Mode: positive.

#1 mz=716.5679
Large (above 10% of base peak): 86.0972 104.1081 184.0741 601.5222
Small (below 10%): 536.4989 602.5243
Level 3: PC O-32:2 | C40H78NO7P | [M+H]+. tR 6.2 min.
Fragment ions: 602.5243 = C35H73NO4P+; 601.5222 = C39H69O4+; 184.0741 = C5H15NO4P+; 86.0972 = C5H12N+

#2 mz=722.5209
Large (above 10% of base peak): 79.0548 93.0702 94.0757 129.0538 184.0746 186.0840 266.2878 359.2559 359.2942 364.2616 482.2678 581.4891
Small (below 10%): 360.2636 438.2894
Composition C41H73NO7P+; not identified further. Class: Glycerophospholipids. Estimated probability 1.00. tR 6.3 min.
Fragment ions: 482.2678 = C25H41NO6P+; 360.2636 = C19H39NO3P+; 359.2942 = C24H39O2+; 359.2559 = C23H35O3+; 184.0746 = C12H10NO+; 129.0538 = C6H9O3+; 93.0702 = C7H9+; 79.0548 = C6H7+

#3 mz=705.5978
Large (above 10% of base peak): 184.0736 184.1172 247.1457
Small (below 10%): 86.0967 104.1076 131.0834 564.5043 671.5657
SM 34:0;O2, C39H81N2O6P, [M+H]+; sphingomyelin by its class-specific fragments. tR 6.4 min.
Fragment ions: 247.1457 = C12H24O3P+; 184.0736 = C5H15NO4P+; 104.1076 = C5H14NO+; 86.0967 = C5H12N+

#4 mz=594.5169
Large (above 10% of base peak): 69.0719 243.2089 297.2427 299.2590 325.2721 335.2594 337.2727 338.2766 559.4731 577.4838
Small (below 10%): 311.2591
Fragments are those of a diacylglycerol. Mass fits DG 33:3, C36H64O5, as [M+NH4]+. tR 6.4 min.
Fragment ions: 577.4838 = C36H65O5+; 559.4731 = C36H63O4+; 337.2727 = C21H37O3+; 335.2594 = C21H35O3+; 325.2721 = C20H37O3+; 311.2591 = C19H35O3+; 299.2590 = C18H35O3+; 297.2427 = C18H33O3+; 243.2089 = C18H27+

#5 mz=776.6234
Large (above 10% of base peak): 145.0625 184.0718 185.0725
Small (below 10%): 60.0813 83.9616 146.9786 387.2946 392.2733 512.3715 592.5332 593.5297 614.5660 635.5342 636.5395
Composition C43H87NO8P+; not identified further. Class: Glycerophospholipids. Estimated probability 1.00. tR 6.5 min.
Fragment ions: 635.5342 = C36H76O6P+; 184.0718 = C9H12O4+•

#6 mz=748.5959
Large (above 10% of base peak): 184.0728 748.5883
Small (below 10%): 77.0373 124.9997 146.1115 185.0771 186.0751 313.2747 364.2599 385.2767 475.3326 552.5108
Likely formula C41H82NO8P ([M+H]+, ion C41H83NO8P+). Class: Glycerophospholipids. Estimated probability 0.95. tR 6.6 min.
Fragment ions: 748.5883 = precursor; 184.0728 = C5H15NO4P+; 124.9997 = C2H6O4P+

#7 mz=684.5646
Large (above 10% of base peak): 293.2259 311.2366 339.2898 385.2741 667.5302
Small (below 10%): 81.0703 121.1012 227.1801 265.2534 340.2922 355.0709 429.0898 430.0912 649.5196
Fragments are those of a diacylglycerol. Mass fits DG 18:1_22:6, C43H70O5, as [M+NH4]+. Double-bond positions are not determined. tR 6.7 min.
Fragment ions: 667.5302 = C43H71O5+; 649.5196 = C43H69O4+; 385.2741 = C25H37O3+; 339.2898 = C21H39O3+; 311.2366 = C22H31O+; 293.2259 = C22H29+

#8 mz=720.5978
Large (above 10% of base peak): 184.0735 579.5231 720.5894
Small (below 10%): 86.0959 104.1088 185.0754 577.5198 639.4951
Level 3: PC O-32:0 | C40H82NO7P | [M+H]+. tR 6.7 min.
Fragment ions: 720.5894 = precursor; 184.0735 = C5H15NO4P+; 86.0959 = C5H12N+

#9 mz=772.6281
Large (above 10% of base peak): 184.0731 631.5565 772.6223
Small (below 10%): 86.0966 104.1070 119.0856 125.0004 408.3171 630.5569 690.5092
Lipid: PC O-36:2 (C44H86NO7P, [M+H]+). tR 6.7 min.
Fragment ions: 772.6223 = precursor; 184.0731 = C5H15NO4P+; 104.1070 = C5H14NO+; 86.0966 = C5H12N+

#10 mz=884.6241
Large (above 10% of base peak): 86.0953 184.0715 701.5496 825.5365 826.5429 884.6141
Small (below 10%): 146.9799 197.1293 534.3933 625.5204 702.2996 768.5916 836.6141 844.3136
Likely formula C50H88NO8P ([M+Na]+, ion C50H88NNaO8P+). Estimated probability 0.91. tR 6.7 min.
Fragment ions: 884.6141 = precursor; 826.5429 = C47H80NaO8P+•; 825.5365 = C47H79NaO8P+; 625.5204 = C41H69O4+; 86.0953 = C5H12N+

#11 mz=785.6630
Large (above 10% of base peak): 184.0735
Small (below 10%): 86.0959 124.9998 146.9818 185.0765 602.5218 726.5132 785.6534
[M+H]+ of SM 40:2;O2, C45H89N2O6P. Estimated probability 0.96. tR 6.7 min.
Fragment ions: 785.6534 = precursor; 184.0735 = C5H15NO4P+

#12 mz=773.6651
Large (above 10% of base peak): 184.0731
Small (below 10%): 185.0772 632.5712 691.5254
[M+H]+ of SM 39:1;O2, C44H89N2O6P. Estimated probability 0.93. tR 6.9 min.
Fragment ions: 632.5712 = C37H79NO4P+; 184.0731 = C5H15NO4P+

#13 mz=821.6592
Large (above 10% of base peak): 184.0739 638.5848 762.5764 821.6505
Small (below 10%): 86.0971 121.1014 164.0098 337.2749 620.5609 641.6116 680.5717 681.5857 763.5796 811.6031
Likely formula C46H91N2O6P ([M+Na]+, ion C46H91N2NaO6P+). Estimated probability 0.93. tR 6.9 min.
Fragment ions: 821.6505 = precursor; 762.5764 = C43H82NNaO6P+; 121.1014 = C9H13+; 86.0971 = C5H12N+

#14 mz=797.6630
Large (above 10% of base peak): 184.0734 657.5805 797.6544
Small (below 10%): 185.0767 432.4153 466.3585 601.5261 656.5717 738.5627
Composition C46H90N2O6P+; not identified further. Class: Sphingolipids. Estimated probability 0.99. tR 6.9 min.
Fragment ions: 797.6544 = precursor; 656.5717 = C39H79NO4P+; 184.0734 = C5H15NO4P+

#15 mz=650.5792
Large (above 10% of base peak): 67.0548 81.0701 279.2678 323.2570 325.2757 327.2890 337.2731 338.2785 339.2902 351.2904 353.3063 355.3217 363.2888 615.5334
Composition C40H76NO5+; not identified further. Class: Glycerolipids. Estimated probability 0.98. tR 6.9 min.
Fragment ions: 615.5334 = C40H71O4+; 363.2888 = C23H39O3+; 355.3217 = C22H43O3+; 353.3063 = C22H41O3+; 351.2904 = C22H39O3+; 339.2902 = C21H39O3+; 337.2731 = C21H37O3+; 327.2890 = C20H39O3+; 325.2757 = C23H35N+•; 323.2570 = C20H35O3+; 279.2678 = C19H35O+; 81.0701 = C6H9+; 67.0548 = C5H7+

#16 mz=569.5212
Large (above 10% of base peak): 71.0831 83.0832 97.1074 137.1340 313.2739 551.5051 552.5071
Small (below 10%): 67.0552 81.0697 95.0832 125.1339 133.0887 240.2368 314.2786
Ion formula probably C35H69O5+. tR 6.9 min.
Fragment ions: 551.5051 = C35H67O4+; 313.2739 = C19H37O3+; 81.0697 = C6H9+; 67.0552 = C5H7+

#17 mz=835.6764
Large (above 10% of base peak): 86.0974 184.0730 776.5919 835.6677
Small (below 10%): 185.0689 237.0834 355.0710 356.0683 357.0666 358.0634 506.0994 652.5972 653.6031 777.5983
[M+Na]+ of SM 42:2;O2, C47H93N2O6P. Estimated probability 0.93. tR 7.0 min.
Fragment ions: 835.6677 = precursor; 776.5919 = C44H84NNaO6P+; 86.0974 = C5H12N+

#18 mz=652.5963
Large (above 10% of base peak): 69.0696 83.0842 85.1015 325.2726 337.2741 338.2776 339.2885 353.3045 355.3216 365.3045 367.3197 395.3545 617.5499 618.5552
diacylglycerol; DG 37:2; C40H74O5; [M+NH4]+. tR 7.1 min.
Fragment ions: 617.5499 = C40H73O4+; 367.3197 = C23H43O3+; 365.3045 = C23H41O3+; 355.3216 = C22H43O3+; 353.3045 = C22H41O3+; 339.2885 = C21H39O3+; 337.2741 = C21H37O3+; 325.2726 = C20H37O3+; 85.1015 = C6H13+; 69.0696 = C5H9+

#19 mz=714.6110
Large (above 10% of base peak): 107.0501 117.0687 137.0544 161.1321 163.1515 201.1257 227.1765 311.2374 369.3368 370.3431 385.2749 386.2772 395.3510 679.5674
diacylglycerol; DG 42:6; C45H76O5; [M+NH4]+. tR 7.1 min.
Fragment ions: 679.5674 = C45H75O4+; 395.3510 = C25H47O3+; 385.2749 = C25H37O3+; 369.3368 = C23H45O3+; 311.2374 = C22H31O+; 161.1321 = C12H17+; 117.0687 = C9H9+; 107.0501 = C7H7O+

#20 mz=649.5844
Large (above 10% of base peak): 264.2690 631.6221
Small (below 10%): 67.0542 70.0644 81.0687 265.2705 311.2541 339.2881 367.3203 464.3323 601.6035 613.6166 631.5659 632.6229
No annotation. tR 7.2 min.

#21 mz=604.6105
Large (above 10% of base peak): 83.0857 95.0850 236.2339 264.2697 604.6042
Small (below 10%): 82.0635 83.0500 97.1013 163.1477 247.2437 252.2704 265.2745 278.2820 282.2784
[M+H-H2O]+ of Cer 18:1;O2/22:0, C40H79NO3 (rule-based lipid annotation). tR 7.2 min.
Fragment ions: 604.6042 = precursor; 282.2784 = C18H36NO+; 264.2697 = C18H34N+; 163.1477 = C12H19+; 97.1013 = C7H13+; 95.0850 = C7H11+; 83.0857 = C6H11+; 83.0500 = C5H7O+

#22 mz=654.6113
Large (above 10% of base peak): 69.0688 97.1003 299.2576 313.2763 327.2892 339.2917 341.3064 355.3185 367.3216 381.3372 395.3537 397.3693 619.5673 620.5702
Composition C40H80NO5+; not identified further. Class: Glycerolipids. Estimated probability 0.98. tR 7.3 min.
Fragment ions: 619.5673 = C40H75O4+; 397.3693 = C25H49O3+; 395.3537 = C25H47O3+; 381.3372 = C24H45O3+; 367.3216 = C23H43O3+; 355.3185 = C22H43O3+; 341.3064 = C21H41O3+; 339.2917 = C24H37N+•; 327.2892 = C20H39O3+; 313.2763 = C22H35N+•; 299.2576 = C18H35O3+; 97.1003 = C7H13+; 69.0688 = C5H9+

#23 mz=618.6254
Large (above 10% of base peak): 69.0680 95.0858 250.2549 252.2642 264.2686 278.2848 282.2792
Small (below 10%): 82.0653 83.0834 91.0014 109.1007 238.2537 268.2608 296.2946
[M+H-H2O]+ of Cer 41:1;O2, C41H81NO3 (rule-based lipid annotation). tR 7.3 min.
Fragment ions: 296.2946 = C19H38NO+; 282.2792 = C18H36NO+; 278.2848 = C19H36N+; 264.2686 = C18H34N+; 238.2537 = C16H32N+; 109.1007 = C8H13+; 95.0858 = C7H11+; 82.0653 = C5H8N+

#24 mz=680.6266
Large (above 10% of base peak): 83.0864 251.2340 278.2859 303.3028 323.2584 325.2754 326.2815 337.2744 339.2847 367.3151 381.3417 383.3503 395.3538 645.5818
Composition C42H82NO5+; not identified further. Class: Glycerolipids. Estimated probability 0.97. tR 7.3 min.
Fragment ions: 645.5818 = C42H77O4+; 395.3538 = C25H47O3+; 383.3503 = C24H47O3+; 337.2744 = C21H37O3+; 323.2584 = C20H35O3+; 303.3028 = C22H39+; 83.0864 = C6H11+

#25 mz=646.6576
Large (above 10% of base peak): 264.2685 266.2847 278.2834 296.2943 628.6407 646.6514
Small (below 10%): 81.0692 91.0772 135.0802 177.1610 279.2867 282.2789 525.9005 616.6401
ceramide; Cer 43:1;O2; C43H85NO3; [M+H-H2O]+. Only the total of carbons and double bonds is known. tR 7.4 min.
Fragment ions: 646.6514 = precursor; 628.6407 = C43H82NO+; 616.6401 = C42H82NO+; 296.2943 = C19H38NO+; 282.2789 = C18H36NO+; 278.2834 = C19H36N+; 266.2847 = C18H36N+; 264.2685 = C18H34N+; 135.0802 = C9H11O+; 81.0692 = C6H9+

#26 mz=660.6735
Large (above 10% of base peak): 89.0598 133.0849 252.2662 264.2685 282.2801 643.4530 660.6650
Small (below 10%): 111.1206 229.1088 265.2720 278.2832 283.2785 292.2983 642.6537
Head-group and chain ions give ceramide: Cer 18:1;O2/26:0, C44H87NO3, [M+H-H2O]+. tR 7.5 min.
Fragment ions: 660.6650 = precursor; 642.6537 = C44H84NO+; 292.2983 = C20H38N+; 282.2801 = C18H36NO+; 278.2832 = C19H36N+; 264.2685 = C18H34N+

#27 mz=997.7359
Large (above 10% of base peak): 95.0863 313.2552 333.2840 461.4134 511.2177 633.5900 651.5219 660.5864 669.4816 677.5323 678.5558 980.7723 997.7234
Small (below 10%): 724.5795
Not annotated. tR 7.6 min.

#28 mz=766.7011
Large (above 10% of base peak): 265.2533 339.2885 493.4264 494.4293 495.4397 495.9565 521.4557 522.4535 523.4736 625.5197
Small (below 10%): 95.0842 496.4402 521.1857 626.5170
Level 3: TG 44:1 | C47H88O6 | [M+NH4]+. Only the total of carbons and double bonds is known. tR 7.7 min.
Fragment ions: 523.4736 = C33H63O4+; 522.4535 = C32H60NO4+; 521.4557 = C33H61O4+; 495.4397 = C31H59O4+; 493.4264 = C31H57O4+; 339.2885 = C21H39O3+; 265.2533 = C18H33O+

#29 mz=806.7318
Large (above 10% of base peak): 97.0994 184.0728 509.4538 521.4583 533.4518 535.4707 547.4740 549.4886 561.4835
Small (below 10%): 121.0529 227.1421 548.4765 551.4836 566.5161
[M+NH4]+ of TG 47:2, C50H92O6 (rule-based lipid annotation). tR 7.7 min.
Fragment ions: 566.5161 = C35H68NO4+; 561.4835 = C36H65O4+; 549.4886 = C35H65O4+; 547.4740 = C35H63O4+; 535.4707 = C34H63O4+; 521.4583 = C33H61O4+; 509.4538 = C32H61O4+; 227.1421 = C16H19O+

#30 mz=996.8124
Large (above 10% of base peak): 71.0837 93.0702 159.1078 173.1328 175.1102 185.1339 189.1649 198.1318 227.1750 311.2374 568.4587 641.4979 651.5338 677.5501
Likely formula C65H102O6 ([M+NH4]+, ion C65H106NO6+). Class: Glycerolipids. Estimated probability 0.92. tR 7.8 min.
Fragment ions: 677.5501 = C45H73O4+; 651.5338 = C43H71O4+; 641.4979 = C40H67NO5+•; 568.4587 = C33H62NO6+; 311.2374 = C22H31O+; 173.1328 = C13H17+; 93.0702 = C7H9+

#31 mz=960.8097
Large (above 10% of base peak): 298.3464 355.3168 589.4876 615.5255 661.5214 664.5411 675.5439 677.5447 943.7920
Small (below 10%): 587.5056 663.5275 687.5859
Composition C62H106NO6+; not identified further. Estimated probability 1.00. tR 7.8 min.
Fragment ions: 943.7920 = C62H105NO5+•; 675.5439 = C41H73NO6+•; 664.5411 = C44H72O4+•; 661.5214 = C44H69O4+; 615.5255 = C39H69NO4+•; 589.4876 = C40H63NO2+•; 298.3464 = C20H44N+

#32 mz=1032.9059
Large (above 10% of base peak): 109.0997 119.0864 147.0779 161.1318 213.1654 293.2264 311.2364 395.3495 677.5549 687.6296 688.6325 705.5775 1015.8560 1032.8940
Composition C67H118NO6+; not identified further. Estimated probability 0.96. tR 8.1 min.
Fragment ions: 1032.8940 = precursor; 705.5775 = C47H77O4+; 687.6296 = C45H83O4+; 677.5549 = C41H75NO6+•; 395.3495 = C25H47O3+; 311.2364 = C22H31O+; 293.2264 = C22H29+; 161.1318 = C12H17+; 119.0864 = C9H11+

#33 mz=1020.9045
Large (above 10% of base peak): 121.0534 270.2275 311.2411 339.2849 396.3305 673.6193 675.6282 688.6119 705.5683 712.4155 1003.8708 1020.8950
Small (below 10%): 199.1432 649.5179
Composition C66H118NO6+; not identified further. Class: Glycerolipids. Estimated probability 1.00. tR 8.2 min.
Fragment ions: 1020.8950 = precursor; 1003.8708 = C66H115O6+; 705.5683 = C46H75NO4+•; 688.6119 = C48H80O2+•; 675.6282 = C44H83O4+; 649.5179 = C43H69O4+

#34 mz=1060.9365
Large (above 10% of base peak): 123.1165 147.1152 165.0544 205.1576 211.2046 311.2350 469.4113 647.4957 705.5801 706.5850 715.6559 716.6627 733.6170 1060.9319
Likely formula C69H118O6 ([M+NH4]+, ion C69H122NO6+). Class: Glycerolipids. Estimated probability 0.95. tR 8.2 min.
Fragment ions: 1060.9319 = precursor; 733.6170 = C49H81O4+; 716.6627 = C47H88O4+•; 715.6559 = C47H87O4+; 705.5801 = C47H77O4+; 311.2350 = C22H31O+; 211.2046 = C14H27O+; 205.1576 = C14H21O+; 165.0544 = C9H9O3+; 123.1165 = C9H15+

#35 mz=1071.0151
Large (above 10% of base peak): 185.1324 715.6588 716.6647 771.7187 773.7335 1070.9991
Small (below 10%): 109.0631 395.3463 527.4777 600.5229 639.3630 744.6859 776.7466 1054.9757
Likely formula C69H128O6 ([M+NH4]+, ion C69H132NO6+). Class: Glycerolipids. Estimated probability 1.00. tR 8.5 min.
Fragment ions: 1070.9991 = precursor; 1054.9757 = C68H128NO6+; 776.7466 = C50H98NO4+; 773.7335 = C51H97O4+; 771.7187 = C51H95O4+; 744.6859 = C48H90NO4+; 715.6588 = C47H87O4+; 600.5229 = C35H70NO6+; 185.1324 = C14H17+

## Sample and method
Acquired on: 6560 Q-TOF LC/MS
Study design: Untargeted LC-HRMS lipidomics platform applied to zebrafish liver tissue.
Run type: pooled QC
Title: Lipidomics of zebrafish liver tissues
Keywords: lipidomics
